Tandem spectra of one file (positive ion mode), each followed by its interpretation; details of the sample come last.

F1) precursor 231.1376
strong (>30%): 231.1375 [C15H19O2+ precursor] 189.1266 [C13H17O+ loss of C2H2O] 185.1323 [C14H17+ loss of CH2O2]
medium (5-30%): 203.1422 [C14H19O+ loss of CO] 143.0857 [C11H11+ loss of C4H8O2] 171.1172 [C13H15+ loss of C2H4O2] 84.9598 157.1010 [C12H13+ loss of C3H6O2] 152.9620
weak (<5%): 86.0969
Annotation?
Composition C15H19O2+; not identified further. RT 179 s.

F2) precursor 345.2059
strong (>30%): 345.2056 [C21H29O4+ precursor] 85.0647 [C5H9O+] 327.1944 [C21H27O3+ loss of H2O]
medium (5-30%): 285.1837 [C19H25O2+ loss of C2H4O2] 245.1529 [C16H21O2+] 309.1847 [C21H25O2+ loss of 2 H2O] 86.0964 163.1114 [C11H15O+] 185.1319 [C14H17+] 267.1734 [C19H23O+ loss of C2H6O3]
Identity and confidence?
Precursor ion composition C21H29O4+; no structure assigned. RT 173 s.

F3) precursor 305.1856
strong (>30%): 180.1016 [C10H14NO2+]
medium (5-30%): 166.0862 [C9H12NO2+] 138.0914 [C8H12NO+] 245.1632 95.0855 [C7H11+] 305.1824 [C17H25N2O3+ precursor]
weak (<5%): 146.0270 108.0807 [C7H10N+] 228.1052 124.0754
Which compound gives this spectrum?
Composition C17H25N2O3+; not identified further. RT 198 s.

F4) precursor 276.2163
strong (>30%): 276.2158 [C14H30NO4+ precursor] 258.2056 [C14H28NO3+ loss of H2O]
medium (5-30%): 81.0700 [C6H9+] 101.0595 [C5H9O2+] 174.1124 [C8H16NO3+] 141.1273 [C9H17O+] 100.0755 [C5H10NO+] 118.0860 [C5H12NO2+] 240.1952 [C14H26NO2+ loss of 2 H2O] 123.1170 [C9H15+]
Identity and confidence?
C14H30NO4+; most likely C14H29NO4 as [M+H]+. No structure assigned. RT 163 s.

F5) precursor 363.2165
strong (>30%): 85.0648 [C5H9O+] 345.2057 [C21H29O4+ loss of H2O] 317.2107 [C20H29O3+ loss of CH2O2] 281.1888 [C20H25O+ loss of CH6O4] 327.1956 [C21H27O3+ loss of 2 H2O] 145.1010 [C11H13+] 363.2175 [C21H31O5+ precursor] 239.1795 [C18H23+] 199.1476 [C15H19+]
medium (5-30%): 201.1635 [C15H21+]
Annotation?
C21H31O5+; most likely C21H30O5 as [M+H]+. No structure assigned. Likely class: Steroids and steroid derivatives. RT 172 s.
Chance of each structure for C21H30O5 [M+H]+: 0.10 5beta-Dihydroaldosterone, CC12CCC(=O)CC1CCC1C2C(O)CC2(C=O)C(C(=O)CO)CCC12; 0.05 CC(=O)C1CCC2C3CCC4CC(=O)CCC4(C)C3C(O)CC12C(=O)O; 0.85 other

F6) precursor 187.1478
strong (>30%): 187.1477 [C14H19+ precursor] 145.1010 [C11H13+ loss of C3H6] 131.0854 [C10H11+ loss of C4H8]
medium (5-30%): 105.0697 [C8H9+ loss of C6H10] 88.0216 57.0703 [C4H9+] 152.0306 119.0855 [C9H11+ loss of C5H8]
weak (<5%): 143.0253 95.0851 [C7H11+ loss of C7H8]
What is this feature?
Composition C14H19+; not identified further. RT 178 s.

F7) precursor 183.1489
strong (>30%): 72.0810 [C4H10N+]
medium (5-30%): 166.0860 138.0910 [C8H12NO+ loss of C2H7N] 164.0704 136.0754 57.0703 [C4H9+] 156.1380 [C9H18NO+ loss of HCN] 118.9672 137.0792 165.0739
What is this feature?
Composition C10H19N2O+; not identified further. RT 200 s.

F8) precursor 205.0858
strong (>30%): 145.0646 [C10H9O+ loss of C2H4O2] 205.0854 [C12H13O3+ precursor]
medium (5-30%): 187.0750 [C12H11O2+ loss of H2O] 159.0802 [C11H11O+ loss of CH2O2] 187.1475
weak (<5%): 146.0681 131.0853
Which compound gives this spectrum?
Composition C12H13O3+; not identified further. RT 196 s.

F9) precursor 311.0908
strong (>30%): 247.0749 [C17H11O2+ loss of CH2O2 + H2O] 311.0903 [C18H15O5+ precursor]
medium (5-30%): 265.0854 [C17H13O3+ loss of CH2O2] 237.0904 [C16H13O2+ loss of C2H2O3] 211.0750 [C14H11O2+] 248.0783 107.0488 [C7H7O+]
weak (<5%): 219.0799 210.0661 293.0797
What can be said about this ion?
C18H15O5+; most likely C18H14O5 as [M+H]+. No structure assigned. RT 191 s.

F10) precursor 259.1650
strong (>30%): 223.1436 [C12H19N2O2+ loss of 2 H2O] 241.1546 [C12H21N2O3+ loss of H2O] 154.1230 [C9H16NO+]
medium (5-30%): 86.0967 [C5H12N+] 259.1647 [C12H23N2O4+ precursor] 180.1385 [C11H18NO+ loss of CH5NO3] 172.1337 [C9H18NO2+ loss of C3H5NO2] 203.0475 253.1252
weak (<5%): 91.1273
What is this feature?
Composition C12H23N2O4+; not identified further. RT 186 s.

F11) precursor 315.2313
strong (>30%): 315.2310 [C21H31O2+ precursor] 297.2207 [C21H29O+ loss of H2O]
medium (5-30%): 251.1794 [C19H23+ loss of C2H8O2] 279.2101 [C21H27+ loss of 2 H2O] 126.0914 159.1161 [C12H15+] 85.0649 [C5H9O+] 83.0856 [C6H11+] 107.0855 [C8H11+] 195.1169
What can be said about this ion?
Composition C21H31O2+; not identified further. RT 198 s.
Chance of each structure: 0.23 7-Dehydropregnenolone, CC(=O)C1CCC2C3=CC=C4CC(O)CCC4(C)C3CCC12C as [M+H]+; 0.14 Alfaxalone, CC(=O)C1CCC2C3CCC4CC(O)CCC4(C)C3C(=O)CC12C as [M+H-H2O]+; 0.03 7alpha-hydroxypregnenolone, CC(=O)C1CCC2C3C(O)C=C4CC(O)CCC4(C)C3CCC12C as [M+H-H2O]+; 0.60 other

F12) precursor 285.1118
strong (>30%): 267.1008 [C17H15O3+ loss of H2O] 121.0644 [C8H9O+] 199.0748 [C13H11O2+ loss of C4H6O2] 249.0908 [C17H13O2+ loss of 2 H2O] 107.0489 [C7H7O+]
medium (5-30%): 145.0648 [C10H9O+] 239.1062 [C16H15O2+ loss of CH2O2] 285.1088 [C17H17O4+ precursor] 268.1046 147.0804 [C10H11O+]
Which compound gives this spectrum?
C17H17O4+; most likely C17H16O4 as [M+H]+. No structure assigned. RT 189 s.

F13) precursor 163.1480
strong (>30%): 107.0853 [C8H11+ loss of C4H8] 163.1478 [C12H19+ precursor] 121.1010 [C9H13+ loss of C3H6] 93.0697 [C7H9+ loss of C5H10] 139.9821
medium (5-30%): 81.0697 [C6H9+ loss of C6H10] 69.0701 [C5H9+ loss of C7H10] 135.1164 [C10H15+ loss of C2H4] 136.0752 95.0854 [C7H11+ loss of C5H8]
Which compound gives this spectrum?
Composition C12H19+; not identified further. RT 174 s.

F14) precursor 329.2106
strong (>30%): 329.2106 [C21H29O3+ precursor] 85.0647 [C5H9O+]
medium (5-30%): 311.1989 [C21H27O2+ loss of H2O] 281.1897 [C20H25O+ loss of CH4O2] 251.1793 [C19H23+ loss of C2H6O3] 269.1888 [C19H25O+ loss of C2H4O2] 287.2003 [C19H27O2+ loss of C2H2O]
weak (<5%): 211.1477 [C16H19+] 195.1163 [C15H15+] 293.1894 [C21H25O+ loss of 2 H2O]
Which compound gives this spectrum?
Composition C21H29O3+; not identified further. RT 166 s.

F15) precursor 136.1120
strong (>30%): 136.1118 [C9H14N+ precursor]
medium (5-30%): 91.0540 [C7H7+ loss of C2H7N] 121.0885 [C8H11N+•]
weak (<5%): 79.0544 [C6H7+ loss of C3H7N] 93.0696 [C7H9+ loss of C2H5N] 107.0855 [C8H11+ loss of CH3N] 67.0544 [C5H7+ loss of C4H7N] 108.0802 [C7H10N+ loss of C2H4] 53.0388 [C4H5+ loss of C5H9N] 101.9957
Annotation?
Composition C9H14N+; not identified further. RT 171 s.

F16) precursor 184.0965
strong (>30%): 166.0859 [C9H12NO2+ loss of H2O] 138.0908 [C8H12NO+ loss of CH2O2] 84.9595
medium (5-30%): 95.0853 [C7H11+ loss of C2H3NO3] 60.9579 102.9704
weak (<5%): 124.8508
Annotation?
C9H14NO3+; most likely C9H13NO3 as [M+H]+. No structure assigned. RT 197 s.

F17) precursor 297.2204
strong (>30%): 297.2202 [C21H29O+ precursor] 85.0648 [C5H9O+]
medium (5-30%): 279.2100 [C21H27+ loss of H2O] 223.1483 [C17H19+ loss of C4H10O] 232.9267 157.1008 [C12H13+] 159.1163 [C12H15+] 215.1427 [C15H19O+ loss of C6H10] 239.1795 [C18H23+ loss of C3H6O] 209.1320 [C16H17+ loss of C5H12O]
Annotation?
Composition C21H29O+; not identified further. RT 198 s.

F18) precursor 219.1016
strong (>30%): 201.0903 [C13H13O2+ loss of H2O] 175.0754 [C11H11O2+ loss of C2H4O] 219.1015 [C13H15O3+ precursor]
medium (5-30%): 123.0440 [C7H7O2+ loss of C6H8O] 177.0907 [C11H13O2+ loss of C2H2O] 159.1165 173.0952 [C12H13O+ loss of CH2O2] 149.0959 [C10H13O+ loss of C3H2O2] 202.0940 191.1069 [C12H15O2+ loss of CO]
What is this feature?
Composition C13H15O3+; not identified further. RT 168 s.

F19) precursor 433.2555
strong (>30%): 433.2557 [C23H38NaO6+ precursor]
medium (5-30%): 415.2448 [C23H36NaO5+ loss of H2O] 416.2463
weak (<5%): 127.8886
Annotation?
Composition C23H38NaO6+; not identified further. RT 186 s.

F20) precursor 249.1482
strong (>30%): 249.1476 [C15H21O3+ precursor] 231.1377 [C15H19O2+ loss of H2O] 189.1271 [C13H17O+ loss of C2H4O2] 203.1423 [C14H19O+ loss of CH2O2] 105.0698 [C8H9+]
medium (5-30%): 145.1012 [C11H13+] 107.0854 [C8H11+] 221.1530 [C14H21O2+ loss of CO] 163.1113 [C11H15O+ loss of C4H6O2] 119.0852 [C9H11+]
Best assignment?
Composition C15H21O3+; not identified further. RT 177 s.

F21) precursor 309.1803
strong (>30%): 126.0912 [C7H12NO+] 139.0506 [C6H7N2O2+] 71.0858 [C5H11+] 83.0856 [C6H11+] 99.0803 [C6H11O+] 291.1688 [C16H23N2O3+ loss of H2O] 228.0480
medium (5-30%): 166.0861 [C9H12NO2+] 291.1361 291.1975
Identity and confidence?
Best ion formula, uncertain: C16H25N2O4+. Another ion of the same compound would help confirm this. RT 187 s.

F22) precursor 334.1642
strong (>30%): 281.1161 [C18H17O3+ loss of 2 H2O + NH3] 133.0644 [C9H9O+]
medium (5-30%): 107.0493 [C7H7O+] 187.0747 [C12H11O2+] 263.1060 [C18H15O2+ loss of H9NO3] 205.0860 [C12H13O3+] 287.1628 145.0648 [C10H9O+] 282.1218 259.1681 [C17H23O2+ loss of CHNO3]
Which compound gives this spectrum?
Composition C18H24NO5+; not identified further. RT 196 s.

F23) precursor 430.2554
strong (>30%): 389.2292 [C21H34NaO5+ loss of C2H3N]
medium (5-30%): 371.2190 [C21H32NaO4+ loss of C2H5NO] 390.2328
weak (<5%): 372.2217
Annotation?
Composition C23H37NNaO5+; not identified further. Another ion of the same compound would help confirm this. RT 199 s.

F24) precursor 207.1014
strong (>30%): 161.0958 [C11H13O+ loss of CH2O2] 119.0852 [C9H11+ loss of C3H4O3] 207.1012 [C12H15O3+ precursor] 133.1008 [C10H13+ loss of C2H2O3] 84.9595 91.0537 [C7H7+] 105.0696 [C8H9+]
medium (5-30%): 189.0907 [C12H13O2+ loss of H2O] 163.1118 [C11H15O+ loss of CO2] 179.1064 [C11H15O2+ loss of CO]
Which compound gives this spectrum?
Composition C12H15O3+; not identified further. RT 164 s.
Chance of each structure for C12H14O3 [M+H]+: 0.08 4-methyl-2-oxatricyclo[6.3.1.04,12]dodec-7-ene-3,9-dione, CC12CCC=C3C(=O)CCC(OC1=O)C32; 0.08 3a,4,5,6,9,10-hexahydro-1H-benzo[d][1]benzofuran-2,8-dione, O=C1C=C2CCCC3OC(=O)CC23CC1; 0.06 CC12CCC(=O)C1C1(C=CC(=O)O1)CC2; 0.78 other

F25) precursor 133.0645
strong (>30%): 133.0645 [C9H9O+ precursor] 105.0697 [C8H9+ loss of CO]
medium (5-30%): 91.0540 [C7H7+ loss of C2H2O] 86.0964 72.9373
weak (<5%): 113.9631 79.0542 90.9475 67.0544 55.0545
Annotation?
Precursor ion composition C9H9O+; no structure assigned. May be an in-source fragment of F22. RT 197 s.

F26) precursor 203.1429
strong (>30%): 159.1167 [C12H15+ loss of C2H4O] 119.0854 [C9H11+ loss of C5H8O] 203.1427 [C14H19O+ precursor]
medium (5-30%): 160.1200 185.1322 [C14H17+ loss of H2O]
weak (<5%): 133.0645 [C9H9O+ loss of C5H10] 157.1008 [C12H13+ loss of C2H6O] 145.1010 120.0886 133.1010
Which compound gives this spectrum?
Composition C14H19O+; not identified further. Possibly formed in the source. RT 177 s.

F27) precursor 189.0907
strong (>30%): 161.0959 [C11H13O+ loss of CO] 189.0907 [C12H13O2+ precursor] 162.0547 143.0851 [C11H11+ loss of CH2O2]
medium (5-30%): 91.0542 [C7H7+ loss of C5H6O2] 133.1008 [C10H13+ loss of C2O2] 105.0699 [C8H9+ loss of C4H4O2] 128.0704 147.0804 [C10H11O+ loss of C2H2O] 171.0799 [C12H11O+ loss of H2O]
Best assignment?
Composition C12H13O2+; not identified further. RT 164 s.
Chance of each structure for C12H14O3 [M+H-H2O]+: 0.07 7-(5-oxocyclopenten-1-yl)hept-5-ynoic acid, O=C(O)CCCC#CCC1=CCCC1=O; 0.03 9-butylidene-8,10-dioxatricyclo[4.3.1.01,6]dec-4-en-7-one, CCCC=C1OC(=O)C23C=CCCC12O3; 0.90 other

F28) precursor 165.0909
strong (>30%): 119.0854 [C9H11+ loss of CH2O2]
medium (5-30%): 91.0541 [C7H7+ loss of C3H6O2] 142.9667 137.0957 [C9H13O+ loss of CO] 165.0909 [C10H13O2+ precursor] 120.0806 136.0757 147.0798 [C10H11O+ loss of H2O]
weak (<5%): 120.0886 93.0699
Identity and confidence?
Level 4: C10H13O2+. RT 164 s.

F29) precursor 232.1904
strong (>30%): 232.1904 [C12H26NO3+ precursor] 214.1799 [C12H24NO2+ loss of H2O] 112.0755 [C6H10NO+]
medium (5-30%): 101.0596 [C5H9O2+] 84.0807 [C5H10N+] 196.1693 [C12H22NO+ loss of 2 H2O] 114.1275 [C7H16N+] 55.0547 [C4H7+] 130.0859 [C6H12NO2+] 100.0755 [C5H10NO+]
What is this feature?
C12H26NO3+; most likely C12H25NO3 as [M+H]+. No structure assigned. RT 161 s.

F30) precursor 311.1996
strong (>30%): 311.1990 [C21H27O2+ precursor]
medium (5-30%): 239.1791 [C18H23+ loss of C3H4O2] 181.0233 251.1798 [C19H23+ loss of C2H4O2] 183.1165 [C14H15+]
weak (<5%): 105.0701 [C8H9+] 81.0699 [C6H9+] 209.1326 [C16H17+] 265.1946 [C20H25+ loss of CH2O2] 214.0875
Best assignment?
Composition C21H27O2+; not identified further. RT 179 s.

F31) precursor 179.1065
strong (>30%): 119.0854 [C9H11+ loss of C2H4O2] 133.1009 [C10H13+ loss of CH2O2]
medium (5-30%): 179.1064 [C11H15O2+ precursor] 91.0541 [C7H7+ loss of C4H8O2] 161.0959 [C11H13O+ loss of H2O] 137.0959 [C9H13O+ loss of C2H2O] 120.0887 105.0697 [C8H9+ loss of C3H6O2] 117.0696 [C9H9+ loss of C2H6O2]
weak (<5%): 56.9652
What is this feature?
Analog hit: 3-hydroxy-4,6-nonadienoic acid | CCC=CC=CC(O)CC(=O)O | [M+H-H2O]+ | delta +26.0157 | +C2H2. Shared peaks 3, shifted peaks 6. Ion formula C11H15O2+. Suggests C2H2 more (two carbons and a double bond). The scaffold is a hypothesis. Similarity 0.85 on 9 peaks. RT 164 s.

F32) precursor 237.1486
strong (>30%): 237.1479 [C14H21O3+ precursor] 125.0598 [C7H9O2+] 95.0857 [C7H11+] 201.1283 173.1330 [C13H17+ loss of CH2O2 + H2O] 219.1387 107.0857 [C8H11+] 81.0702 [C6H9+] 135.0805 [C9H11O+]
medium (5-30%): 131.0859 [C10H11+]
Which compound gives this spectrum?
Composition C14H21O3+; not identified further. RT 194 s.

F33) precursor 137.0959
strong (>30%): 137.0959 [C9H13O+ precursor]
medium (5-30%): 91.0541 [C7H7+ loss of C2H6O] 119.0853 [C9H11+ loss of H2O] 93.0697 [C7H9+ loss of C2H4O] 67.0544 [C5H7+ loss of C4H6O] 95.0854 [C7H11+ loss of C2H2O]
weak (<5%): 109.0647 [C7H9O+ loss of C2H4] 109.1011 [C8H13+ loss of CO] 81.0700 [C6H9+ loss of C3H4O] 121.0883
Annotation?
Composition C9H13O+; not identified further. RT 165 s.

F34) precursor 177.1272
strong (>30%): 177.1262 [C12H17O+ precursor] 133.1009 [C10H13+ loss of C2H4O]
medium (5-30%): 159.1167 [C12H15+ loss of H2O] 107.0854 [C8H11+ loss of C4H6O] 135.1167 [C10H15+ loss of C2H2O] 119.0491 [C8H7O+ loss of C4H10] 91.0540 [C7H7+ loss of C5H10O] 131.0851 [C10H11+ loss of C2H6O] 93.0697 [C7H9+ loss of C5H8O] 135.0804 [C9H11O+ loss of C3H6]
What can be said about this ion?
Composition C12H17O+; not identified further. RT 162 s.

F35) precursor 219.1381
strong (>30%): 219.1376 [C14H19O2+ precursor] 201.1268 [C14H17O+ loss of H2O] 159.1166 [C12H15+ loss of C2H4O2] 177.0907 [C11H13O2+ loss of C3H6] 173.1321 [C13H17+ loss of CH2O2]
medium (5-30%): 131.0853 [C10H11+ loss of C4H8O2] 135.0801 [C9H11O+ loss of C5H8O] 183.1171 [C14H15+ loss of 2 H2O] 191.1434 [C13H19O+ loss of CO] 121.0648 [C8H9O+ loss of C6H10O]
Annotation?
Composition C14H19O2+; not identified further. Possibly an in-source product of F32. RT 193 s.

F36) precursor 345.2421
strong (>30%): 327.2308 [C22H31O2+ loss of H2O] 253.1949 [C19H25+ loss of C3H8O3]
medium (5-30%): 345.2417 [C22H33O3+ precursor] 159.1166 [C12H15+] 145.1009 [C11H13+] 328.2342 271.2051 [C19H27O+ loss of C3H6O2] 107.0853 [C8H11+] 133.1014 [C10H13+] 199.1474 [C15H19+]
Best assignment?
Composition C22H33O3+; not identified further. Likely class: Steroids and steroid derivatives. RT 199 s.

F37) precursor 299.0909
strong (>30%): 253.0853 [C16H13O3+ loss of CH2O2] 299.0898 [C17H15O5+ precursor] 225.0906 [C15H13O2+ loss of C2H2O3] 257.0796 [C15H13O4+ loss of C2H2O]
medium (5-30%): 271.0960 [C16H15O4+ loss of CO] 254.0894 281.0800 [C17H13O4+ loss of H2O] 145.0641 [C10H9O+]
weak (<5%): 128.0381 73.0959
Annotation?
Composition C17H15O5+; not identified further. RT 194 s.

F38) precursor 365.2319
strong (>30%): 311.1996 [C21H27O2+ loss of 3 H2O] 365.2314 [C21H33O5+ precursor] 347.2208 [C21H31O4+ loss of H2O]
medium (5-30%): 329.2114 [C21H29O3+ loss of 2 H2O] 81.0699 [C6H9+] 145.1008 [C11H13+] 257.1894 239.1795 [C18H23+] 283.2043 251.1789 [C19H23+]
Best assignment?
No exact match. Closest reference: a known compound, CC(CCC(=O)O)C1CCC2C3C(=O)C(O)C4CC(O)CCC4(C)C3CCC12C ([M+H]+ 407.2792), shifted by -42.0470 (-C3H6). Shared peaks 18, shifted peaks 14. Formula C21H32O5, [M+H]+. Treat the relationship as a lead only. RT 183 s.

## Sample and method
Source: Rattus
MS platform: Q Exactive
Preparation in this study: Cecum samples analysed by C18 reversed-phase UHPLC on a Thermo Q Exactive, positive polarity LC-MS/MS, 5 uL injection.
Material: cecum
Method: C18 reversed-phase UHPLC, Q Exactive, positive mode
Dataset: SEED - Rat Cecum
Accession: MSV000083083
